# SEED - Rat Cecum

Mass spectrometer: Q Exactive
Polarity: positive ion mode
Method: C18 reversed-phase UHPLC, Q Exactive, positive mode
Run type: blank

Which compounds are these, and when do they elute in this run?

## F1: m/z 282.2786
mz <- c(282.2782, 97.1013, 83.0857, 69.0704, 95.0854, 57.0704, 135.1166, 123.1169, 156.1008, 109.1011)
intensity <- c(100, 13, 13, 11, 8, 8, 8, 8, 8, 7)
The ion is C18H36NO+. Class: Fatty Acyls. Confidence 0.99. It comes off at 10.5 min.
Peak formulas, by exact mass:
  282.2782: C18H36NO+ precursor
  135.1166: C10H15+ (C8H21NO lost)
  123.1169: C9H15+ (C9H21NO lost)
  109.1011: C8H13+ (C10H23NO lost)
  97.1013: C7H13+ (C11H23NO lost)
  95.0854: C7H11+ (C11H25NO lost)
  83.0857: C6H11+ (C12H25NO lost)
  69.0704: C5H9+
  57.0704: C4H9+

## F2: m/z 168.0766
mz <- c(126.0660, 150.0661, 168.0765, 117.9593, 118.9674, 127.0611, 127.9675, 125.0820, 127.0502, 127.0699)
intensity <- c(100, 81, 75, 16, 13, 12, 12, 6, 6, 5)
Ion C7H10N3O2+, likely [M+H]+ of C7H9N3O2; structure open. Confidence 0.98. It comes off at 5.7 min.
Peak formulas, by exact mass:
  168.0765: C7H10N3O2+ precursor
  150.0661: C7H8N3O+ (H2O lost)
  127.0502: C5H7N2O2+ (C2H3N lost)
  126.0660: C5H8N3O+ (C2H2O lost)

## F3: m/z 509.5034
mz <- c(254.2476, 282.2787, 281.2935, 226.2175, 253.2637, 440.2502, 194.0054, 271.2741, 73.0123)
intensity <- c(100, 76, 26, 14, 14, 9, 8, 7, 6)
Ion C32H65N2O2+, likely [M+H]+ of C32H64N2O2; structure open. Class: Fatty Acyls. Confidence 0.91. It comes off at 4.2 min.
Possible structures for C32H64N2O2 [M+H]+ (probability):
  N-[2-(tetradecanoylamino)ethyl]hexadecanamide, CCCCCCCCCCCCCCCC(=O)NCCNC(=O)CCCCCCCCCCCCC (50%)
  not listed (50%)
Peak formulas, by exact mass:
  282.2787: C18H36NO+
  271.2741: C16H35N2O+
  254.2476: C16H32NO+
  253.2637: C16H33N2+

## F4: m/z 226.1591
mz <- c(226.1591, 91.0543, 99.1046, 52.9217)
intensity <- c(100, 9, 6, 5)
The ion is C16H20N+. Confidence 0.95. It comes off at 10.8 min.
Peak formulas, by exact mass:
  226.1591: C16H20N+ precursor
  91.0543: C7H7+ (C9H13N lost)

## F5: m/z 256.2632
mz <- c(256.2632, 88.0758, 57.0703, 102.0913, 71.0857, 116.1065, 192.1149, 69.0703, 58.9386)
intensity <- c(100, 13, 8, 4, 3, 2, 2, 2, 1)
Tentative: Palmitamide (C16H33NO, [M+H]+), CCCCCCCCCCCCCCCC(N)=O, or a close isomer. Chain, branch and double-bond positions are not determined. Compound class: Lipids and lipid-like molecules / Fatty Acyls. It comes off at 2.8 min.
Peak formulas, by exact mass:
  256.2632: C16H34NO+ precursor
  116.1065: C6H14NO+ (C10H20 lost)
  102.0913: C5H12NO+ (C11H22 lost)
  88.0758: C4H10NO+ (C12H24 lost)
  71.0857: C5H11+ (C11H23NO lost)
  69.0703: C5H9+ (C11H25NO lost)
  57.0703: C4H9+ (C12H25NO lost)

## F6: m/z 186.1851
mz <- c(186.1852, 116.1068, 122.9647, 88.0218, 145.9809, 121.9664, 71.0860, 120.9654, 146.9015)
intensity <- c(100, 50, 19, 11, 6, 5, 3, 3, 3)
Ion C11H24NO+, likely [M+H]+ of C11H23NO; structure open. Confidence 0.96. It comes off at 10.5 min.
Possible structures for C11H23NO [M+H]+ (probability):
  CCC(C)CNC(=O)C(C)C(C)C (in silico) (10%)
  N-[(2S)-2-methylbutyl]hexanamide, CCCCCC(=O)NCC(C)CC (6%)
  3-methyl-N-(2-methylbutyl)pentanamide, CCC(C)CNC(=O)CC(C)CC (6%)
  N-pentylhexanamide, CCCCCNC(=O)CCCCC (4%)
  not listed (74%)
Peak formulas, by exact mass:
  186.1852: C11H24NO+ precursor
  116.1068: C6H14NO+ (C5H10 lost)
  71.0860: C5H11+ (C6H13NO lost)

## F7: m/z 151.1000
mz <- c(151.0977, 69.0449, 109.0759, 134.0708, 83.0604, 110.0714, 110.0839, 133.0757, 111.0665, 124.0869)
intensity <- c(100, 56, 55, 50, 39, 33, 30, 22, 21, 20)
The ion is C7H11N4+. Confidence 0.92. It comes off at 5.9 min.
Peak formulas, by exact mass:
  151.0977: C7H11N4+ precursor
  134.0708: C7H8N3+ (NH3 lost)
  124.0869: C6H10N3+ (HCN lost)
  111.0665: C4H7N4+ (C3H4 lost)
  110.0714: C5H8N3+ (C2H3N lost)
  109.0759: C6H9N2+ (CH2N2 lost)
  83.0604: C4H7N2+ (C3H4N2 lost)
  69.0449: C3H5N2+ (C4H6N2 lost)

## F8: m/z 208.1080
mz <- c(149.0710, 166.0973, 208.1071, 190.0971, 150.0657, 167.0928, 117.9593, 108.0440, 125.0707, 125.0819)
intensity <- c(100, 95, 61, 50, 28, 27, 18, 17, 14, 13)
Ion C10H14N3O2+, likely [M+H]+ of C10H13N3O2; structure open. Confidence 0.82. It comes off at 5.8 min.
Peak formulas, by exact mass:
  208.1071: C10H14N3O2+ precursor
  190.0971: C10H12N3O+ (H2O lost)
  166.0973: C8H12N3O+ (C2H2O lost)
  150.0657: C7H8N3O+ (C3H6O lost)
  149.0710: C8H9N2O+ (C2H5NO lost)
  125.0707: C6H9N2O+ (C4H5NO lost)
  108.0440: C6H6NO+ (C4H8N2O lost)
